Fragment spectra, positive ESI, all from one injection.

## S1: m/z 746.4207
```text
155.082 <1.00> "C7H11N2O2+"
127.087 <0.67> "C6H11N2O+"
70.065 <0.65> "C4H8N+"
283.177 <0.23> "C13H23N4O3+"
126.055 <0.22> "C6H8NO2+"
380.232 <0.21> "C19H26N9+"
252.135 <0.18> "C12H18N3O3+"
129.103 <0.18> "C6H13N2O+"
186.124 <0.08> "C8H16N3O2+"
477.282 <0.08>
349.186 <0.07> "C16H29O8+"
98.060 <0.07> "C5H8NO+"
490.888 <0.06>
195.114 <0.05>
495.293 <0.05> "C23H39N6O6+"
640.211 <0.05>
167.118 <0.05> "C9H15N2O+"
88.122 <0.05>
```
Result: Likely formula C35H55N9O9 ([M+H]+, ion C35H56N9O9+). Retention 35 s.
Possible structures for C35H55N9O9 [M+H]+ (probability): NCCCCC(NC(=O)CNC(=O)C1CCCN1C(=O)C1CCCN1C(=O)C1CCCN1C(=O)C1CCCN1C(=O)CN)C(=O)N1CCCC1C(=O)O (in silico): 0.15; something else: 0.85

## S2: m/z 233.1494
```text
85.029 <1.00> "C4H5O2+"
74.060 <0.80> "C3H8NO+"
132.102 <0.21> "C6H14NO2+"
173.081 <0.14> "C8H13O4+ loss of C2H8N2"
86.097 <0.14> "C5H12N+"
187.144 <0.13> "C9H19N2O2+ loss of CH2O2"
60.081 <0.10> "C3H10N+"
86.032 <0.09>
56.050 <0.07> "C3H6N+"
215.139 <0.05> "C10H19N2O3+ loss of H2O"
215.091 <0.05>
169.134 <0.04>
84.960 <0.03>
```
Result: Likely formula C10H20N2O4 ([M+H]+, ion C10H21N2O4+). Retention 37 s.

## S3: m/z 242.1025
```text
124.040 <1.00> "C6H6NO2+"
242.102 <0.25> "C11H16NO5+ (precursor)"
70.065 <0.23> "C4H8N+"
101.060 <0.20> "C5H9O2+"
182.082 <0.12> "C9H12NO3+ loss of C2H4O2"
84.081 <0.09> "C5H10N+"
71.050 <0.08> "C4H7O+"
224.091 <0.07>
86.097 <0.06> "C5H12N+"
95.050 <0.06> "C6H7O+"
89.060 <0.06> "C4H9O2+"
90.063 <0.06>
102.091 <0.06> "C5H12NO+"
55.055 <0.05> "C4H7+"
75.892 <0.05>
72.938 <0.05>
56.913 <0.04>
```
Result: Composition C11H16NO5+; not identified further. Retention 51 s.
Possible structures for C11H15NO5 [M+H]+ (probability): O=C(OCC(CO)(CO)CO)c1cccnc1: 0.14; O=C(OCC(CO)(CO)CO)c1ccncc1 (in silico): 0.08; O=C(OCC(CO)(CO)CO)c1ccccn1 (in silico): 0.07; something else: 0.71

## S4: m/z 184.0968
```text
184.097 <1.00> "C9H14NO3+ (precursor)"
96.081 <0.11> "C6H10N+ loss of C3H4O3"
123.044 <0.10> "C7H7O2+ loss of C2H7NO"
137.060 <0.09> "C8H9O2+ loss of CH5NO"
70.065 <0.08> "C4H8N+"
124.075 <0.08> "C7H10NO+ loss of C2H4O2"
126.091 <0.08> "C7H12NO+ loss of C2H2O2"
98.060 <0.07> "C5H8NO+ loss of C4H6O2"
86.097 <0.05> "C5H12N+ loss of C4H2O3"
125.071 <0.05>
95.049 <0.05> "C6H7O+ loss of C3H7NO2"
93.070 <0.04> "C7H9+ loss of C2H5NO3"
```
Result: Composition C9H14NO3+; not identified further. Retention 60 s.

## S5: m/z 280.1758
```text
86.060 <1.00> "C4H8NO+"
280.177 <0.48> "C12H26NO6+ (precursor)"
87.044 <0.47> "C4H7O2+"
89.060 <0.13> "C4H9O2+"
70.066 <0.12> "C4H8N+"
112.076 <0.12> "C6H10NO+"
130.087 <0.08> "C6H12NO2+"
120.081 <0.07> "C8H10N+"
82.108 <0.07>
91.915 <0.07>
145.022 <0.06>
```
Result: Composition C12H26NO6+; not identified further. Retention 66 s.

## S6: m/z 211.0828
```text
180.064 <1.00> "C7H8N4O2+•"
211.082 <0.33> "C8H11N4O3+ (precursor)"
181.072 <0.14> "C7H9N4O2+ loss of CH2O"
111.019 <0.13> "C4H3N2O2+"
138.066 <0.10> "C6H8N3O+ loss of C2H3NO2"
165.055 <0.10>
70.066 <0.08> "C4H8N+"
84.960 <0.06>
83.024 <0.06> "C3H3N2O+"
155.069 <0.06>
124.050 <0.05> "C5H6N3O+ loss of C3H5NO2"
137.059 <0.04>
111.092 <0.03>
179.057 <0.03>
124.040 <0.03>
151.062 <0.03>
123.044 <0.03>
151.040 <0.02>
```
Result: Likely formula C8H10N4O3 ([M+H]+, ion C8H11N4O3+). Retention 70 s.
Possible structures for C8H10N4O3 [M+H]+ (probability): COn1c(=O)c2c(ncn2C)n(C)c1=O (in silico): 0.15; 1-methoxy-3,8-dimethyl-7H-purine-2,6-dione, COn1c(=O)c2[nH]c(C)nc2n(C)c1=O: 0.07; 6-methoxy-1,4-dimethylpyrazolo[4,5-d]pyrimidine-5,7-dione, COn1c(=O)c2c(cnn2C)n(C)c1=O: 0.05; something else: 0.73

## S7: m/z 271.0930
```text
229.082 <1.00> "C9H13N2O5+ loss of C2H2O"
139.087 <0.50> "C7H11N2O+"
183.077 <0.42> "C8H11N2O3+ loss of C3H4O3"
70.066 <0.37> "C4H8N+"
142.050 <0.05> "C6H8NO3+"
163.087 <0.05> "C9H11N2O+"
191.099 <0.04>
64.964 <0.03>
```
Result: Likely formula C11H14N2O6 ([M+H]+, ion C11H15N2O6+). Retention 87 s.

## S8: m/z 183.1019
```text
99.044 <1.00> "C5H7O2+ loss of C5H8O"
183.101 <0.58> "C10H15O3+ (precursor)"
123.081 <0.35> "C8H11O+ loss of C2H4O2"
165.055 <0.28>
165.091 <0.25> "C10H13O2+ loss of H2O"
125.024 <0.22> "C6H5O3+ loss of C4H10"
139.039 <0.21> "C7H7O3+ loss of C3H8"
177.957 <0.20>
137.096 <0.20> "C9H13O+ loss of CH2O2"
155.106 <0.18>
137.060 <0.11> "C8H9O2+ loss of C2H6O"
155.975 <0.11>
127.075 <0.09> "C7H11O2+ loss of C3H4O"
159.970 <0.09>
113.963 <0.09>
125.060 <0.09> "C7H9O2+ loss of C3H6O"
137.071 <0.09>
141.091 <0.08> "C8H13O2+ loss of C2H2O"
```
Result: Likely formula C10H14O3 ([M+H]+, ion C10H15O3+). Retention 90 s.

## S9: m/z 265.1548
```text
72.081 <1.00> "C4H10N+ valine immonium"
166.087 <0.13> "C9H12NO2+ (piece *NC(Cc1ccccc1)C(=O)O)"
120.081 <0.10> "C8H10N+ phenylalanine immonium"
55.055 <0.06> "C4H7+"
70.066 <0.03> "C4H8N+"
265.154 <0.03> "C14H21N2O3+ (precursor)"
```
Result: [M+H]+, C14H20N2O3, CC(C)C(N)C(=O)NC(Cc1ccccc1)C(=O)O, Valylphenylalanine [level 2]. Retention 118 s.

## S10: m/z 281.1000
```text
136.062 <1.00> "C5H6N5+"
162.041 <0.67> "C6H4N5O+"
281.100 <0.17> "C10H13N6O4+ (precursor)"
70.066 <0.16> "C4H8N+"
86.097 <0.10>
120.066 <0.04> "C4H10NO3+"
72.081 <0.04>
86.060 <0.03>
236.926 <0.03>
```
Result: Likely formula C10H12N6O4 ([M+H]+, ion C10H13N6O4+). Retention 119 s.
Possible structures for C10H12N6O4 [M+H]+ (probability): 3-hydroxy-2-(7H-purin-6-ylcarbamoylamino)butanoic acid, CC(O)C(NC(=O)Nc1ncnc2nc[nH]c12)C(=O)O: 0.38; something else: 0.62

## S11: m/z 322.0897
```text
322.090 <1.00> "C13H17NNaO7+ (precursor)"
70.066 <0.33> "C4H8N+"
146.022 <0.25> "C6H5NNaO2+"
199.058 <0.21> "C7H12NaO5+"
86.097 <0.11> "C5H12N+"
232.060 <0.07> "C12H10NO4+ loss of CH7NaO3"
129.103 <0.05>
```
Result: Likely formula C13H17NO7 ([M+Na]+, ion C13H17NNaO7+). Retention 124 s.
Possible structures for C13H17NO7 [M+Na]+ (probability): COC1C(O)C(O)C(O)C(O)C1OC(=O)c1cccnc1: 0.21; COC1OC(COC(=O)c2ccccn2)C(O)C(O)C1O: 0.13; COC1OC(COC(=O)c2cccnc2)C(O)C(O)C1O (in silico): 0.13; something else: 0.53

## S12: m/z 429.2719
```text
70.066 <1.00> "C4H8N+"
215.139 <0.83> "C10H19N2O3+"
86.097 <0.74> "C5H12N+"
187.145 <0.56> "C9H19N2O2+"
72.081 <0.53> "C4H10N+"
136.076 <0.40> "C8H10NO+"
192.102 <0.37> "C11H14NO2+"
116.071 <0.30> "C5H10NO2+"
84.081 <0.15> "C5H10N+"
120.081 <0.14> "C8H10N+"
237.123 <0.11> "C12H17N2O3+"
110.071 <0.10> "C5H8N3+"
74.061 <0.10> "C3H8NO+"
129.103 <0.09> "C6H13N2O+"
314.365 <0.09>
320.780 <0.08>
84.045 <0.08> "C4H6NO+"
271.793 <0.08>
```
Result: Composition C20H37N4O6+; not identified further. Retention 163 s.

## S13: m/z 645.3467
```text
70.066 <1.00> "C4H8N+"
86.097 <0.38> "C5H12N+"
167.082 <0.33> "C8H11N2O2+"
185.093 <0.25> "C8H13N2O3+"
157.098 <0.22> "C7H13N2O2+"
429.272 <0.19> "C20H37N4O6+"
280.166 <0.12> "C14H22N3O3+"
245.186 <0.10> "C12H25N2O3+"
365.146 <0.10>
173.129 <0.08> "C8H17N2O2+"
298.176 <0.07>
383.156 <0.06>
201.124 <0.06> "C9H17N2O3+"
199.071 <0.06> "C8H11N2O4+"
171.076 <0.05> "C7H11N2O3+"
127.087 <0.05> "C6H11N2O+"
126.055 <0.04> "C6H8NO2+"
84.045 <0.04>
```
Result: Likely formula C28H48N6O11 ([M+H]+, ion C28H49N6O11+). Likely class: Polypeptides. Retention 176 s.

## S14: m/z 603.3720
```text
185.129 <1.00> "C9H17N2O2+"
72.081 <0.79> "C4H10N+"
157.134 <0.77> "C8H17N2O+"
86.097 <0.59> "C5H12N+"
70.066 <0.55> "C4H8N+"
284.196 <0.27> "C12H24N6O2+•"
189.087 <0.19> "C7H13N2O4+"
116.071 <0.10> "C5H10NO2+"
284.162 <0.10>
74.060 <0.09> "C3H8NO+"
187.108 <0.09> "C8H15N2O3+"
161.092 <0.09> "C6H13N2O3+"
239.175 <0.08> "C13H23N2O2+"
233.150 <0.07> "C10H21N2O4+"
132.102 <0.07> "C6H14NO2+"
129.102 <0.07> "C6H13N2O+"
159.113 <0.07> "C7H15N2O2+"
425.326 <0.07>
```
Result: Likely formula C27H50N6O9 ([M+H]+, ion C27H51N6O9+). Likely class: Carboxylic acids and derivatives. Retention 183 s.

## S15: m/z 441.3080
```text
229.155 <1.00> "C11H21N2O3+"
70.066 <0.80> "C4H8N+"
86.097 <0.28> "C5H12N+"
185.165 <0.11> "C10H21N2O+"
72.081 <0.05> "C4H10N+"
230.159 <0.05>
102.091 <0.04> "C5H12NO+"
84.081 <0.04>
120.081 <0.03>
129.103 <0.03>
71.069 <0.03>
434.313 <0.03>
313.149 <0.02>
87.108 <0.02>
```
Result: Likely formula C22H40N4O5 ([M+H]+, ion C22H41N4O5+). Retention 185 s.
Possible structures for C22H40N4O5 [M+H]+ (probability): CCC(C)C(N)C(=O)NC(C(=O)N1CCCC1C(=O)NC(C(=O)O)C(C)CC)C(C)C (in silico): 0.13; something else: 0.87

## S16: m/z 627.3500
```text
70.066 <1.00> "C4H8N+"
310.176 <0.87> "C15H24N3O4+"
213.124 <0.68> "C10H17N2O3+"
120.081 <0.41> "C8H10N+"
126.055 <0.15> "C6H8NO2+"
86.097 <0.15> "C5H12N+"
155.082 <0.14> "C7H11N2O2+"
116.071 <0.12> "C5H10NO2+"
195.113 <0.11> "C10H15N2O2+"
98.060 <0.07> "C5H8NO+"
143.118 <0.07> "C7H15N2O+"
217.133 <0.04> "C13H17N2O+"
127.087 <0.04> "C6H11N2O+"
311.178 <0.04>
300.169 <0.03>
167.118 <0.03>
189.806 <0.03>
315.357 <0.03>
```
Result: Composition C32H47N6O7+; not identified further. Likely class: Polypeptides. Retention 195 s.

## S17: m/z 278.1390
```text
70.066 <1.00> "C4H8N+"
130.087 <0.73> "C6H12NO2+"
218.118 <0.20> "C13H16NO2+ loss of C2H4O2"
278.139 <0.17> "C15H20NO4+ (precursor)"
128.071 <0.16> "C6H10NO2+"
121.065 <0.09> "C8H9O+"
204.046 <0.07>
131.050 <0.06> "C9H7O+"
80.948 <0.05>
125.098 <0.04>
140.161 <0.04>
```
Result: Composition C15H20NO4+; not identified further. Retention 227 s.

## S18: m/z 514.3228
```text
215.129 <1.00> "C11H19O4+"
89.060 <0.29> "C4H9O2+"
86.097 <0.20>
259.154 <0.10> "C13H23O5+"
133.086 <0.07> "C6H13O3+"
303.181 <0.06>
120.080 <0.06>
490.325 <0.06>
263.121 <0.05>
70.066 <0.05>
79.075 <0.04>
50.978 <0.04>
```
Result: Composition C23H48NO11+; not identified further. Retention 240 s.

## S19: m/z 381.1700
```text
155.070 <1.00> "C8H11O3+"
99.044 <0.45> "C5H7O2+"
95.049 <0.32> "C6H7O+"
141.055 <0.26> "C7H9O3+"
85.029 <0.13> "C4H5O2+"
125.060 <0.12> "C7H9O2+"
121.076 <0.11>
109.029 <0.10> "C6H5O2+"
127.076 <0.09> "C7H11O2+"
111.044 <0.07> "C6H7O2+"
113.060 <0.07> "C6H9O2+"
341.116 <0.06>
97.028 <0.06> "C5H5O2+"
114.985 <0.06>
62.983 <0.05>
50.947 <0.05>
```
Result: C23H25O5+ fits the precursor and fragments; [M+H]+ of C23H24O5. Structure not assigned. Retention 254 s.

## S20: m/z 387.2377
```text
125.096 <1.00> "C8H13O+"
97.101 <0.88> "C7H13+"
189.112 <0.53> "C9H17O4+"
55.055 <0.46> "C4H7+"
83.086 <0.43> "C6H11+"
387.239 <0.32> "C20H35O7+ (precursor)"
107.086 <0.27> "C8H11+"
79.055 <0.27> "C6H7+"
81.070 <0.12> "C6H9+"
143.107 <0.12> "C8H15O2+"
69.070 <0.10> "C5H9+"
227.129 <0.09> "C12H19O4+"
171.102 <0.09> "C9H15O3+"
67.055 <0.07> "C5H7+"
109.101 <0.07> "C8H13+"
153.092 <0.06> "C9H13O2+"
111.081 <0.05> "C7H11O+"
159.956 <0.05>
```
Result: Composition C20H35O7+; not identified further. Retention 266 s.

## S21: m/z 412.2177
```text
155.071 <1.00> "C8H11O3+"
173.082 <0.53> "C8H13O4+"
141.055 <0.40> "C7H9O3+"
99.044 <0.38> "C5H7O2+"
81.034 <0.37> "C5H5O+"
95.049 <0.29> "C6H7O+"
343.164 <0.27> "C16H25NO7+•"
109.029 <0.24> "C6H5O2+"
127.075 <0.23> "C7H11O2+"
113.060 <0.13> "C6H9O2+"
111.044 <0.11> "C6H7O2+"
97.029 <0.09> "C5H5O2+"
125.060 <0.09> "C7H9O2+"
71.050 <0.08> "C4H7O+"
119.070 <0.08> "C5H11O3+"
75.045 <0.08> "C3H7O2+"
87.044 <0.07> "C4H7O2+"
179.982 <0.07>
```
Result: Composition C17H34NO10+; not identified further. Retention 342 s.

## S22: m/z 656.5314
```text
89.060 <1.00>
133.086 <0.40>
71.086 <0.13> "C5H11+"
57.071 <0.12> "C4H9+"
85.102 <0.11> "C6H13+"
601.383 <0.08>
581.802 <0.08>
445.096 <0.07>
111.116 <0.07> "C8H15+"
97.102 <0.07> "C7H13+"
52.902 <0.07>
133.051 <0.06>
120.902 <0.06>
59.050 <0.06> "C3H7O+"
```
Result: Likely formula C34H70O10 ([M+NH4]+, ion C34H74NO10+). Retention 512 s.
Possible structures for C34H70O10 [M+NH4]+ (probability): CCCCCCCCCCCCCCCCOCCOCCOCCOCCOCCOCCOCCOCCOCCO: 0.51; something else: 0.49

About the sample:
Sample origin: Homo sapiens
Acquired on: Q Exactive
Run details: extract: 80% methanol; time: 12:00 h; material: saliva
Title: SEED - Saliva Dataset
MassIVE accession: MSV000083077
